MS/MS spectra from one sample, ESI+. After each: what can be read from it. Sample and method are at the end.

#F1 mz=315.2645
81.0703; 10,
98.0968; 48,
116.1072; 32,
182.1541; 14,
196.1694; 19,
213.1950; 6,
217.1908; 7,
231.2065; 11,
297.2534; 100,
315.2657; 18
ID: Likely formula C17H34N2O3 ([M+H]+, ion C17H35N2O3+). (p = 0.87). Observed at 4.8 min.
Annotated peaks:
  81.0703 C6H9+
  98.0968 C6H12N+
  116.1072 C6H14NO+
  182.1541 C11H20NO+
  196.1694 C12H22NO+
  217.1908 C11H25N2O2+ (C6H10O lost)
  231.2065 C12H27N2O2+ (C5H8O lost)
  297.2534 C17H33N2O2+ (H2O lost)
  315.2657 C17H35N2O3+ (precursor)

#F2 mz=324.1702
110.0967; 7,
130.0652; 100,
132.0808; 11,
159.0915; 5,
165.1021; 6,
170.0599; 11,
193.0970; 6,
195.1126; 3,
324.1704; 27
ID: Tentative composition C19H22N3O2+. (p = 0.81). Observed at 4.8 min.
Annotated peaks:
  110.0967 C7H12N+
  130.0652 C9H8N+
  132.0808 C9H10N+
  159.0915 C10H11N2+
  165.1021 C9H13N2O+
  170.0599 C11H8NO+
  193.0970 C10H13N2O2+
  324.1704 C19H22N3O2+ (precursor)

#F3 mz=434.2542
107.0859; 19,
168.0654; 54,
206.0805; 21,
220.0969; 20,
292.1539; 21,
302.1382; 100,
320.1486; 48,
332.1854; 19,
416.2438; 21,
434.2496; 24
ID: Likely formula C24H35NO6 ([M+H]+, ion C24H36NO6+). (p = 0.84). Observed at 4.9 min.
Annotated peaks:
  107.0859 C8H11+
  168.0654 C8H10NO3+
  206.0805 C11H12NO3+
  220.0969 C12H14NO3+
  292.1539 C16H22NO4+
  302.1382 C17H20NO4+
  320.1486 C17H22NO5+
  332.1854 C19H26NO4+
  416.2438 C24H34NO5+ (H2O lost)
  434.2496 C24H36NO6+ (precursor)

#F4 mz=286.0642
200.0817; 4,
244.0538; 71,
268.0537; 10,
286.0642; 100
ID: Likely formula C14H11N3O2S ([M+H]+, ion C14H12N3O2S+). (p = 0.93). Observed at 4.9 min.
Chance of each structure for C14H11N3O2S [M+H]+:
  CC(=O)Nc1cccc(-n2sc3ncccc3c2=O)c1, p=0.16
  other, p=0.84
Annotated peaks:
  200.0817 C11H10N3O+ (C3H2OS lost)
  244.0538 C12H10N3OS+ (C2H2O lost)
  268.0537 C14H10N3OS+ (H2O lost)
  286.0642 C14H12N3O2S+ (precursor)

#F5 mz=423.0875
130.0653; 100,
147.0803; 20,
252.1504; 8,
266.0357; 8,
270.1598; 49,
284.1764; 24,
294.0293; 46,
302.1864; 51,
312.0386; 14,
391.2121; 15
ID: Unassigned. Observed at 4.9 min.

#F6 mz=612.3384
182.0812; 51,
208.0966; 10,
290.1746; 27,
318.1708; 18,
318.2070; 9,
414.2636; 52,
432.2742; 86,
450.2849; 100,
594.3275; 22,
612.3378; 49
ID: Likely formula C31H49NO11 ([M+H]+, ion C31H50NO11+). (p = 0.99). Observed at 4.9 min.
Annotated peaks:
  182.0812 C9H12NO3+
  208.0966 C11H14NO3+
  290.1746 C17H24NO3+
  318.1708 C18H24NO4+
  318.2070 C19H28NO3+
  414.2636 C25H36NO4+
  432.2742 C25H38NO5+
  450.2849 C25H40NO6+
  594.3275 C31H48NO10+ (H2O lost)
  612.3378 C31H50NO11+ (precursor)

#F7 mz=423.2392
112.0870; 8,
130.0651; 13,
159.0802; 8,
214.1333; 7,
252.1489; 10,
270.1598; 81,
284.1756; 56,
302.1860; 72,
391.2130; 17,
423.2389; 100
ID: Likely formula C24H30N4O3 ([M+H]+, ion C24H31N4O3+). Class: Benzene and substituted derivatives. (p = 0.92). Observed at 4.9 min.
Annotated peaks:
  112.0870 C5H10N3+
  130.0651 C9H8N+
  159.0802 C11H11O+
  214.1333 C13H16N3+
  252.1489 C16H18N3+
  270.1598 C16H20N3O+
  284.1756 C17H22N3O+
  302.1860 C17H24N3O2+
  391.2130 C23H27N4O2+ (CH4O lost)
  423.2389 C24H31N4O3+ (precursor)

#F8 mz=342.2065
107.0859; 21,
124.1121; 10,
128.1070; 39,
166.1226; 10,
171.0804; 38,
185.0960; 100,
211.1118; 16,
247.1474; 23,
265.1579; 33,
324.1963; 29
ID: Ion formula C21H28NO3+; adduct and structure open. (p = 0.99). Observed at 5.0 min.
Annotated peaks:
  107.0859 C8H11+
  124.1121 C8H14N+
  128.1070 C7H14NO+
  166.1226 C10H16NO+
  171.0804 C12H11O+
  185.0960 C13H13O+
  211.1118 C15H15O+
  247.1474 C19H19+ (C2H9NO3 lost)
  265.1579 C19H21O+ (C2H7NO2 lost)
  324.1963 C21H26NO2+ (H2O lost)

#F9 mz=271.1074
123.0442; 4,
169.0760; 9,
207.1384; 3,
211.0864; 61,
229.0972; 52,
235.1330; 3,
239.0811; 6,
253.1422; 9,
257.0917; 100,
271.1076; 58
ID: Likely formula C15H14N2O3 ([M+H]+, ion C15H15N2O3+). (p = 0.98). Observed at 5.0 min.
Chance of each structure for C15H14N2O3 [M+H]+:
  Sphecoline C, COC(=O)c1cc2c([nH]c3ccccc32)c(C(C)O)n1, p=0.14
  COC(=O)c1cc2c([nH]c3ccccc32)c(CCO)n1 (in silico), p=0.04
  other, p=0.82
Annotated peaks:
  169.0760 C11H9N2+
  211.0864 C13H11N2O+ (C2H4O2 lost)
  229.0972 C13H13N2O2+ (C2H2O lost)
  239.0811 C14H11N2O2+ (CH4O lost)
  257.0917 C14H13N2O3+ (CH2 lost)
  271.1076 C15H15N2O3+ (precursor)

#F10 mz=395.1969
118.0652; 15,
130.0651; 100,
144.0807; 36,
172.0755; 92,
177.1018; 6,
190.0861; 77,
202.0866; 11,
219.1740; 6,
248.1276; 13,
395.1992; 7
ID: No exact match. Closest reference: Fusarindole B, OCC(O)C(c1c[nH]c2ccccc12)c1c[nH]c2ccccc12 ([M+H]+ 307.1441), shifted by +88.0524 (+C4H8O2). Formula C23H26N2O4, [M+H]+. The scaffold is a hypothesis. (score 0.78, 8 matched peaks). Observed at 5.0 min.
Annotated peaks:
  118.0652 C8H8N+
  130.0651 C9H8N+
  144.0807 C10H10N+
  172.0755 C11H10NO+
  190.0861 C11H12NO2+
  248.1276 C14H18NO3+
  395.1992 C23H27N2O4+ (precursor)

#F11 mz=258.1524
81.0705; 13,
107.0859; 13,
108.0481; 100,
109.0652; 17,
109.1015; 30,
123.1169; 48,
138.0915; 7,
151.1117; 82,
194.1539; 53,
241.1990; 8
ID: Tentative composition C13H24NO2S+. (p = 0.83). Observed at 5.0 min.
Annotated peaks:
  81.0705 C6H9+
  107.0859 C8H11+
  108.0481 C3H10NOS+
  109.0652 C7H9O+
  109.1015 C8H13+
  123.1169 C9H15+
  138.0915 C8H12NO+
  151.1117 C10H15O+
  194.1539 C12H20NO+ (CH4OS lost)

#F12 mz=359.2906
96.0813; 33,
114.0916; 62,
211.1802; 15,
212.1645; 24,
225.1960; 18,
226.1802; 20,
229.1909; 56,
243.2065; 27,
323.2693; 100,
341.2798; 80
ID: Likely formula C19H38N2O4 ([M+H]+, ion C19H39N2O4+). (p = 0.97). Observed at 5.0 min.
Annotated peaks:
  96.0813 C6H10N+
  114.0916 C6H12NO+
  211.1802 C12H23N2O+
  212.1645 C12H22NO2+
  225.1960 C13H25N2O+
  226.1802 C13H24NO2+
  229.1909 C12H25N2O2+
  243.2065 C13H27N2O2+
  323.2693 C19H35N2O2+ (2 H2O lost)
  341.2798 C19H37N2O3+ (H2O lost)

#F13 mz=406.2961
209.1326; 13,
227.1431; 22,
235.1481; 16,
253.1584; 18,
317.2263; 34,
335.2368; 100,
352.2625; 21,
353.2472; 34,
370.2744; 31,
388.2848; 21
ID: Ion formula C24H40NO4+; adduct and structure open. Class: Steroids and steroid derivatives. (p = 0.99). Observed at 5.1 min.
Annotated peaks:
  209.1326 C16H17+
  317.2263 C24H29+ (H11NO4 lost)
  335.2368 C24H31O+ (H9NO3 lost)
  352.2625 C24H34NO+ (3 H2O lost)
  353.2472 C24H33O2+ (2 H2O + NH3 lost)
  370.2744 C24H36NO2+ (2 H2O lost)
  388.2848 C24H38NO3+ (H2O lost)

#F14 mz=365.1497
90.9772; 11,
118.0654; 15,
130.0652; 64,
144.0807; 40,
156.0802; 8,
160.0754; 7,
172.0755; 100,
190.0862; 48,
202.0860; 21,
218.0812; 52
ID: Likely formula C21H20N2O4 ([M+H]+, ion C21H21N2O4+). Class: Indoles and derivatives. (p = 0.99). Observed at 5.1 min.
Chance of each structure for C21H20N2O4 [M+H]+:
  O=C(O)Cc1c(C(c2c[nH]c3ccccc23)C(O)CO)[nH]c2ccccc12 (in silico), p=0.24
  other, p=0.76
Annotated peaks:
  118.0654 C8H8N+
  130.0652 C9H8N+
  144.0807 C10H10N+
  156.0802 C11H10N+
  160.0754 C10H10NO+
  172.0755 C11H10NO+
  190.0862 C11H12NO2+
  202.0860 C12H12NO2+
  218.0812 C12H12NO3+

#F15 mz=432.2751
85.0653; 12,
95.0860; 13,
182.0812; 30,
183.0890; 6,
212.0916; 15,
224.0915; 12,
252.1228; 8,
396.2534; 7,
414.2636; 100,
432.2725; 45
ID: Likely formula C25H37NO5 ([M+H]+, ion C25H38NO5+). Class: Prenol lipids. (p = 0.97). Observed at 5.1 min.
Annotated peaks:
  85.0653 C5H9O+
  95.0860 C7H11+
  182.0812 C9H12NO3+
  212.0916 C10H14NO4+
  224.0915 C11H14NO4+
  252.1228 C13H18NO4+
  396.2534 C25H34NO3+ (2 H2O lost)
  414.2636 C25H36NO4+ (H2O lost)
  432.2725 C25H38NO5+ (precursor)

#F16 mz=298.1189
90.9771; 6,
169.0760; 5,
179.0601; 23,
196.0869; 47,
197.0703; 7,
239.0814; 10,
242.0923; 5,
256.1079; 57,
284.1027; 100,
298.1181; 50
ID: Likely formula C16H15N3O3 ([M+H]+, ion C16H16N3O3+). Class: Harmala alkaloids. (p = 1.00). Observed at 5.1 min.
Chance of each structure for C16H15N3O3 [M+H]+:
  COC(=O)c1cc2c([nH]c3ccccc32)c(CNC(C)=O)n1 (in silico), p=0.16
  COC(=O)c1cc2c([nH]c3ccc(NC(C)=O)cc32)c(C)n1, p=0.10
  COC(=O)c1cc(C#CCNC(C)=O)c2cccc(N)c2n1, p=0.04
  other, p=0.70
Annotated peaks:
  169.0760 C11H9N2+
  179.0601 C12H7N2+
  196.0869 C12H10N3+
  197.0703 C12H9N2O+
  239.0814 C14H11N2O2+ (C2H5NO lost)
  242.0923 C13H12N3O2+ (C3H4O lost)
  256.1079 C14H14N3O2+ (C2H2O lost)
  284.1027 C15H14N3O3+ (CH2 lost)
  298.1181 C16H16N3O3+ (precursor)

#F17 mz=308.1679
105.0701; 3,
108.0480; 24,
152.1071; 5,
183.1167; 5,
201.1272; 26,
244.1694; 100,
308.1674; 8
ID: Ion formula C17H26NO2S+; adduct and structure open. Class: Benzene and substituted derivatives. (p = 0.94). Observed at 5.1 min.
Annotated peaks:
  108.0480 C3H10NOS+
  152.1071 C9H14NO+
  183.1167 C14H15+
  201.1272 C14H17O+
  244.1694 C16H22NO+ (CH4OS lost)
  308.1674 C17H26NO2S+ (precursor)

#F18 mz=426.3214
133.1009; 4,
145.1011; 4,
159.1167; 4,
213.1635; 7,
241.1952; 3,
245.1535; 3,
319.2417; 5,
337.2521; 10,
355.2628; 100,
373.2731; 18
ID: Neutral formula C24H40O5 ([M+NH4]+); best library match cholic acid, SMILES C1(C(C)CCC(=O)O)CCC2C3C(O)CC4CC(O)CCC4(C)C3CC(O)C12C. Isomers are not excluded. Belongs to Steroids and steroid derivatives. Observed at 5.2 min.
Annotated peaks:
  133.1009 C10H13+
  145.1011 C11H13+
  159.1167 C12H15+
  213.1635 C16H21+
  337.2521 C24H33O+ (H11NO4 lost)
  355.2628 C24H35O2+ (H9NO3 lost)
  373.2731 C24H37O3+ (2 H2O + NH3 lost)

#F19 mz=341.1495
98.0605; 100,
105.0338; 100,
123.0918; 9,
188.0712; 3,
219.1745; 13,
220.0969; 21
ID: Likely formula C19H20N2O4 ([M+H]+, ion C19H21N2O4+). (p = 0.79). Observed at 5.3 min.
Chance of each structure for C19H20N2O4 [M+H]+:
  4,5-dibenzamidopentanoic acid, O=C(O)CCC(CNC(=O)c1ccccc1)NC(=O)c1ccccc1, p=0.20
  N-(3-benzamido-5-methyl-1,4-dioxan-2-yl)benzamide, CC1COC(NC(=O)c2ccccc2)C(NC(=O)c2ccccc2)O1, p=0.03
  other, p=0.77
Annotated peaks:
  98.0605 C5H8NO+
  105.0338 C7H5O+
  123.0918 C7H11N2+
  220.0969 C12H14NO3+

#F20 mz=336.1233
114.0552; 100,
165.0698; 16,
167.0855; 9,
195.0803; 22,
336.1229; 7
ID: Ion formula C20H18NO4+; adduct and structure open. Class: Fluorenes. (p = 0.95). Observed at 5.3 min.
Annotated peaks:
  114.0552 C5H8NO2+
  165.0698 C13H9+
  167.0855 C13H11+
  195.0803 C14H11O+
  336.1229 C20H18NO4+ (precursor)

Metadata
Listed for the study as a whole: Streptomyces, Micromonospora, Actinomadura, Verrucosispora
MS platform: Q Exactive
Strain: PTE-061
Method: Q Exactive, C18, positive mode
Extract: ethyl acetate
Material: bacterial culture crude extract
Medium: medium A1
Time: 7 days
Dataset: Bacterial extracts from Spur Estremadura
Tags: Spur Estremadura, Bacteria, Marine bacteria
